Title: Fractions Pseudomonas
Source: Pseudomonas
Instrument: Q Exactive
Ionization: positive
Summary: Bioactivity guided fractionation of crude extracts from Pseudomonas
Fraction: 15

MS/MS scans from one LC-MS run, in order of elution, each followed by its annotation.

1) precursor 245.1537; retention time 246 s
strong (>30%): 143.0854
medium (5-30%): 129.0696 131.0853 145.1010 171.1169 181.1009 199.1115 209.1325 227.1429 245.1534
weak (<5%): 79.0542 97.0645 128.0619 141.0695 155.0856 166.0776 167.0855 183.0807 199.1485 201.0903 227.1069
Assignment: Ion formula C16H21O2+; adduct and structure open. (p = 1.00).
Peak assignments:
  245.1534 C16H21O2+ (precursor)
  227.1429 C16H19O+ (H2O lost)
  209.1325 C16H17+ (2 H2O lost)
  199.1115 C14H15O+ (C2H6O lost)
  181.1009 C14H13+ (C2H8O2 lost)
  171.1169 C13H15+ (C3H6O2 lost)
  145.1010 C11H13+ (C5H8O2 lost)
  143.0854 C11H11+ (C5H10O2 lost)
  131.0853 C10H11+ (C6H10O2 lost)
  129.0696 C10H9+ (C6H12O2 lost)

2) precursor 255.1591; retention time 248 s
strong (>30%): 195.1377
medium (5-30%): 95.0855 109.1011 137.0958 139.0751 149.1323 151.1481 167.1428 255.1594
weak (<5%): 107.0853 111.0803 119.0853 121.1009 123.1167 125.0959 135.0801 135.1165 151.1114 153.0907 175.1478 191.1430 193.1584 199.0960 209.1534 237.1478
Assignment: Ion formula C14H23O4+; adduct and structure open. (p = 0.99).
Peak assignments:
  255.1594 C14H23O4+ (precursor)
  195.1377 C12H19O2+ (C2H4O2 lost)
  191.1430 C13H19O+ (CH2O2 + H2O lost)
  167.1428 C11H19O+ (C3H4O3 lost)
  151.1481 C11H19+ (C3H4O4 lost)
  149.1323 C11H17+ (C3H6O4 lost)
  139.0751 C8H11O2+ (C6H12O2 lost)
  137.0958 C9H13O+ (C5H10O3 lost)
  135.0801 C9H11O+ (C5H12O3 lost)
  125.0959 C8H13O+ (C6H10O3 lost)
  111.0803 C7H11O+ (C7H12O3 lost)
  109.1011 C8H13+ (C6H10O4 lost)
  95.0855 C7H11+ (C7H12O4 lost)

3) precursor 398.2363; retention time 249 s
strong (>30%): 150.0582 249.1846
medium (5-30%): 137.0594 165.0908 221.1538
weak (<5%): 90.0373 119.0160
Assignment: Ion formula probably C21H36NO4S+. (p = 0.61).
Peak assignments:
  249.1846 C16H25O2+ (C5H11NO2S lost)
  221.1538 C14H21O2+ (C7H15NO2S lost)
  165.0908 C10H13O2+
  150.0582 C5H12NO2S+
  137.0594 C8H9O2+

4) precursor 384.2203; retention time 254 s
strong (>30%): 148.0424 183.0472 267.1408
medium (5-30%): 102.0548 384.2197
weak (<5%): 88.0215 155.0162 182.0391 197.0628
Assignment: Formula only (level 4): C20H33NO4S, [M+H]+.
Peak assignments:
  384.2197 C20H34NO4S+ (precursor)
  267.1408 C15H23O2S+ (C5H11NO2 lost)
  183.0472 C9H11O2S+
  148.0424 C5H10NO2S+
  102.0548 C4H8NO2+
  88.0215 C3H6NS+

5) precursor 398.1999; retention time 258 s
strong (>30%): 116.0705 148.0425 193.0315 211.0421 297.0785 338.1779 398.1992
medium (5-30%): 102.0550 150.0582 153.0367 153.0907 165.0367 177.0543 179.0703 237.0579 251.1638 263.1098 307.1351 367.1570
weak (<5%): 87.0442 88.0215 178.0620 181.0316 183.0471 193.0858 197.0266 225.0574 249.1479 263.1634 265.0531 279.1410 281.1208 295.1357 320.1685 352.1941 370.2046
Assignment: Likely formula C20H31NO5S ([M+H]+, ion C20H32NO5S+). Class: Carboxylic acids and derivatives. (p = 0.94).
Peak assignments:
  398.1992 C20H32NO5S+ (precursor)
  367.1570 C19H27O5S+ (CH5N lost)
  338.1779 C18H28NO3S+ (C2H4O2 lost)
  320.1685 C18H26NO2S+ (C2H6O3 lost)
  307.1351 C17H23O3S+ (C3H9NO2 lost)
  297.0785 C14H17O5S+ (C6H15N lost)
  295.1357 C16H23O3S+ (C4H9NO2 lost)
  281.1208 C15H21O3S+ (C5H11NO2 lost)
  263.1098 C15H19O2S+ (C5H13NO3 lost)
  251.1638 C15H23O3+ (C5H9NO2S lost)
  249.1479 C15H21O3+ (C5H11NO2S lost)
  237.0579 C12H13O3S+ (C8H19NO2 lost)
  225.0574 C11H13O3S+ (C9H19NO2 lost)
  211.0421 C10H11O3S+ (C10H21NO2 lost)
  193.0315 C10H9O2S+
  179.0703 C10H11O3+
  177.0543 C10H9O3+
  165.0367 C9H9OS+
  153.0907 C9H13O2+
  153.0367 C8H9OS+
  150.0582 C5H12NO2S+
  148.0425 C5H10NO2S+
  116.0705 C5H10NO2+
  102.0550 C4H8NO2+
  88.0215 C3H6NS+
  87.0442 C4H7O2+

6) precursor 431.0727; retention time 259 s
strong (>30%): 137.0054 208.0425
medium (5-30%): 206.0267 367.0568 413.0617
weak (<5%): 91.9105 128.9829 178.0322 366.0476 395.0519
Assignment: Likely formula C20H18N2O5S2 ([M+H]+, ion C20H19N2O5S2+). (p = 0.91).
Peak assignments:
  413.0617 C20H17N2O4S2+ (H2O lost)
  367.0568 C19H15N2O2S2+ (CH2O2 + H2O lost)
  208.0425 C10H10NO2S+
  206.0267 C10H8NO2S+
  137.0054 C7H5OS+

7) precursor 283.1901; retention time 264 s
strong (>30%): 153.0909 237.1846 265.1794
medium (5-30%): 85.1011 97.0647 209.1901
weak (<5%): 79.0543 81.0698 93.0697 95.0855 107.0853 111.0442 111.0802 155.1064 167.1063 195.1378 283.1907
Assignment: Likely formula C16H26O4 ([M+H]+, ion C16H27O4+). (p = 1.00).
Peak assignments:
  283.1907 C16H27O4+ (precursor)
  265.1794 C16H25O3+ (H2O lost)
  237.1846 C15H25O2+ (CH2O2 lost)
  209.1901 C14H25O+ (C2H2O3 lost)
  153.0909 C9H13O2+ (C7H14O2 lost)
  111.0442 C6H7O2+ (C10H20O2 lost)
  97.0647 C6H9O+ (C10H18O3 lost)
  85.1011 C6H13+ (C10H14O4 lost)

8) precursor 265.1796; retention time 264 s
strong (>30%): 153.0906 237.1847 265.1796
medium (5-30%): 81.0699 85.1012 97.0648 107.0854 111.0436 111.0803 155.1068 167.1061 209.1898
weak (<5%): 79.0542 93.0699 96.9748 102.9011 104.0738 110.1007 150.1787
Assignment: Ion formula C16H25O3+; adduct and structure open. (p = 0.96).
Peak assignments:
  265.1796 C16H25O3+ (precursor)
  237.1847 C15H25O2+ (CO lost)
  209.1898 C14H25O+ (C2O2 lost)
  167.1061 C10H15O2+ (C6H10O lost)
  155.1068 C9H15O2+ (C7H10O lost)
  153.0906 C9H13O2+ (C7H12O lost)
  111.0803 C7H11O+ (C9H14O2 lost)
  111.0436 C6H7O2+ (C10H18O lost)
  107.0854 C8H11+ (C8H14O3 lost)
  97.0648 C6H9O+ (C10H16O2 lost)
  93.0699 C7H9+ (C9H16O3 lost)
  85.1012 C6H13+ (C10H12O3 lost)
  81.0699 C6H9+ (C10H16O3 lost)

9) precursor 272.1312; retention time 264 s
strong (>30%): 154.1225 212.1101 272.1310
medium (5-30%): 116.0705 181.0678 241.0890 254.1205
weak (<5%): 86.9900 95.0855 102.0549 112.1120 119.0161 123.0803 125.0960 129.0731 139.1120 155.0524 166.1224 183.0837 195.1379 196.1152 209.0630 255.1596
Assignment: Ion formula C13H22NO3S+; adduct and structure open. Class: Carboxylic acids and derivatives. (p = 0.97).
Peak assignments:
  272.1310 C13H22NO3S+ (precursor)
  254.1205 C13H20NO2S+ (H2O lost)
  241.0890 C12H17O3S+ (CH5N lost)
  212.1101 C11H18NOS+ (C2H4O2 lost)
  181.0678 C10H13OS+ (C3H9NO2 lost)
  154.1225 C9H16NO+ (C4H6O2S lost)
  116.0705 C5H10NO2+ (C8H12OS lost)
  112.1120 C7H14N+ (C6H8O3S lost)

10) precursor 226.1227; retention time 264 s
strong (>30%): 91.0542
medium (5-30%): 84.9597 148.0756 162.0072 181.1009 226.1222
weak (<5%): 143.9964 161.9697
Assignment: Ion formula C15H16NO+; adduct and structure open. (p = 1.00).
Peak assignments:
  226.1222 C15H16NO+ (precursor)
  181.1009 C14H13+ (CH3NO lost)
  148.0756 C9H10NO+ (C6H6 lost)
  91.0542 C7H7+ (C8H9NO lost)

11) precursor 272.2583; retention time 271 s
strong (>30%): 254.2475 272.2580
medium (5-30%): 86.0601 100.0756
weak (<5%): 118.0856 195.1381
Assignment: Likely formula C16H33NO2 ([M+H]+, ion C16H34NO2+). (p = 0.81).
Structure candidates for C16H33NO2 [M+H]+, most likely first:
  CCCCCCCCCCCCN1CCOC(O)C1 (in silico) (11%)
  something else (89%)
Peak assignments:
  272.2580 C16H34NO2+ (precursor)
  254.2475 C16H32NO+ (H2O lost)
  100.0756 C5H10NO+ (C11H24O lost)
  86.0601 C4H8NO+ (C12H26O lost)

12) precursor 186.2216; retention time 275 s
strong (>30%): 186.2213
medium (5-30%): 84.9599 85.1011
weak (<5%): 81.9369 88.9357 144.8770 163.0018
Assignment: Ion formula C12H28N+; adduct and structure open. Class: Organonitrogen compounds. (p = 0.99).
Peak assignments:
  186.2213 C12H28N+ (precursor)
  85.1011 C6H13+ (C6H15N lost)

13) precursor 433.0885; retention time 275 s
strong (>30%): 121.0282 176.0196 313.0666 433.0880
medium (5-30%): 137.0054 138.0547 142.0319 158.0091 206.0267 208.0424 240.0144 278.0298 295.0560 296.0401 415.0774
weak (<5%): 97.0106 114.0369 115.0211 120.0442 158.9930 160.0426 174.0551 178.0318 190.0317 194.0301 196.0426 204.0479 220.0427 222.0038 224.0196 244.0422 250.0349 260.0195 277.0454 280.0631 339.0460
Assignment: Likely formula C20H20N2O5S2 ([M+H]+, ion C20H21N2O5S2+). (p = 0.96).
Peak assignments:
  433.0880 C20H21N2O5S2+ (precursor)
  415.0774 C20H19N2O4S2+ (H2O lost)
  313.0666 C13H17N2O3S2+ (C7H4O2 lost)
  296.0401 C13H14NO3S2+ (C7H7NO2 lost)
  295.0560 C13H15N2O2S2+ (C7H6O3 lost)
  280.0631 C13H14NO4S+ (C7H7NOS lost)
  278.0298 C13H12NO2S2+ (C7H9NO3 lost)
  240.0144 C10H10NO2S2+ (C10H11NO3 lost)
  224.0196 C10H10NOS2+
  208.0424 C10H10NO2S+
  206.0267 C10H8NO2S+
  178.0318 C9H8NOS+
  176.0196 C6H10NOS2+
  160.0426 C6H10NO2S+
  142.0319 C6H8NOS+
  138.0547 C7H8NO2+
  137.0054 C7H5OS+
  121.0282 C7H5O2+
  97.0106 C5H5S+

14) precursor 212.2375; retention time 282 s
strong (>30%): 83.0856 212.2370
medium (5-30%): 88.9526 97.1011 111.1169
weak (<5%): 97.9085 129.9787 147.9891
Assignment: Ion formula C14H30N+; adduct and structure open. (p = 1.00).
Peak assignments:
  212.2370 C14H30N+ (precursor)
  111.1169 C8H15+ (C6H15N lost)
  97.1011 C7H13+ (C7H17N lost)
  83.0856 C6H11+ (C8H19N lost)

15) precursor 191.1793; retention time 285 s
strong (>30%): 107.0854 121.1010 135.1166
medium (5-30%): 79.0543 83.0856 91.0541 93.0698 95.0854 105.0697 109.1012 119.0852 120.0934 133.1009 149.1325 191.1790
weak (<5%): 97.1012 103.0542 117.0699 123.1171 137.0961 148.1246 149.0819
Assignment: Ion formula C14H23+; adduct and structure open. Possibly formed in the source. (p = 1.00).
Peak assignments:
  191.1790 C14H23+ (precursor)
  149.1325 C11H17+ (C3H6 lost)
  135.1166 C10H15+ (C4H8 lost)
  133.1009 C10H13+ (C4H10 lost)
  121.1010 C9H13+ (C5H10 lost)
  119.0852 C9H11+ (C5H12 lost)
  109.1012 C8H13+ (C6H10 lost)
  107.0854 C8H11+ (C6H12 lost)
  105.0697 C8H9+ (C6H14 lost)
  95.0854 C7H11+ (C7H12 lost)
  93.0698 C7H9+ (C7H14 lost)
  91.0541 C7H7+ (C7H16 lost)
  83.0856 C6H11+ (C8H12 lost)
  79.0543 C6H7+ (C8H16 lost)

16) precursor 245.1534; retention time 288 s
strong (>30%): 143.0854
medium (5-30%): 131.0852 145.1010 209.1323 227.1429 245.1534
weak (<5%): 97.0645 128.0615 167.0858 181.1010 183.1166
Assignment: Ion formula C16H21O2+; adduct and structure open. (p = 1.00).
Peak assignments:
  245.1534 C16H21O2+ (precursor)
  227.1429 C16H19O+ (H2O lost)
  209.1323 C16H17+ (2 H2O lost)
  145.1010 C11H13+ (C5H8O2 lost)
  143.0854 C11H11+ (C5H10O2 lost)
  131.0852 C10H11+ (C6H10O2 lost)

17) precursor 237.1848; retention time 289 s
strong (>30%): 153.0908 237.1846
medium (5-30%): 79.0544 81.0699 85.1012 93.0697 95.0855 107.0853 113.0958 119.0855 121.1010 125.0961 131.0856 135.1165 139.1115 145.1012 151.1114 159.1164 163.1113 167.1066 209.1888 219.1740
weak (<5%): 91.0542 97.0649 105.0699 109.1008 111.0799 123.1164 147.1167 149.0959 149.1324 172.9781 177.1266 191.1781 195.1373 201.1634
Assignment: Ion formula C15H25O2+; adduct and structure open. (p = 1.00).
Peak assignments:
  237.1846 C15H25O2+ (precursor)
  219.1740 C15H23O+ (H2O lost)
  209.1888 C14H25O+ (CO lost)
  201.1634 C15H21+ (2 H2O lost)
  195.1373 C12H19O2+ (C3H6 lost)
  177.1266 C12H17O+ (C3H8O lost)
  167.1066 C10H15O2+ (C5H10 lost)
  163.1113 C11H15O+ (C4H10O lost)
  159.1164 C12H15+ (C3H10O2 lost)
  153.0908 C9H13O2+ (C6H12 lost)
  151.1114 C10H15O+ (C5H10O lost)
  149.1324 C11H17+ (C4H8O2 lost)
  149.0959 C10H13O+ (C5H12O lost)
  147.1167 C11H15+ (C4H10O2 lost)
  139.1115 C9H15O+ (C6H10O lost)
  135.1165 C10H15+ (C5H10O2 lost)
  125.0961 C8H13O+ (C7H12O lost)
  123.1164 C9H15+ (C6H10O2 lost)
  121.1010 C9H13+ (C6H12O2 lost)
  119.0855 C9H11+ (C6H14O2 lost)
  113.0958 C7H13O+ (C8H12O lost)
  111.0799 C7H11O+ (C8H14O lost)
  109.1008 C8H13+ (C7H12O2 lost)
  107.0853 C8H11+ (C7H14O2 lost)
  105.0699 C8H9+ (C7H16O2 lost)
  97.0649 C6H9O+ (C9H16O lost)
  95.0855 C7H11+ (C8H14O2 lost)
  93.0697 C7H9+ (C8H16O2 lost)
  91.0542 C7H7+ (C8H18O2 lost)
  85.1012 C6H13+ (C9H12O2 lost)
  81.0699 C6H9+ (C9H16O2 lost)
  79.0544 C6H7+ (C9H18O2 lost)

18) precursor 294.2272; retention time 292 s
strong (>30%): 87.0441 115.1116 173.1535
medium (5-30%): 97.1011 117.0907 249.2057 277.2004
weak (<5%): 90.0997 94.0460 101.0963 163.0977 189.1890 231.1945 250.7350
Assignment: Likely formula C14H28O5 ([M+NH4]+, ion C14H32NO5+). (p = 0.98).
Structure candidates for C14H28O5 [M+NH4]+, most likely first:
  2-[2-(2-butoxypropoxy)propoxy]propyl formate, CCCCOC(C)COC(C)COC(C)COC=O (9%)
  CCCCOCC(C)OCC(C)OCC(C)OC=O (in silico) (7%)
  CCCCOCCCOCCCOCCCOC=O (in silico) (3%)
  2-[2-(2-butan-2-yloxypropoxy)propoxy]propyl formate, CCC(C)OC(C)COC(C)COC(C)COC=O (3%)
  something else (78%)
Peak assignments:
  277.2004 C14H29O5+ (NH3 lost)
  249.2057 C13H29O4+ (CH3NO lost)
  173.1535 C10H21O2+ (C4H11NO3 lost)
  117.0907 C6H13O2+ (C8H19NO3 lost)
  115.1116 C7H15O+ (C7H17NO4 lost)
  97.1011 C7H13+ (C7H19NO5 lost)
  87.0441 C4H7O2+
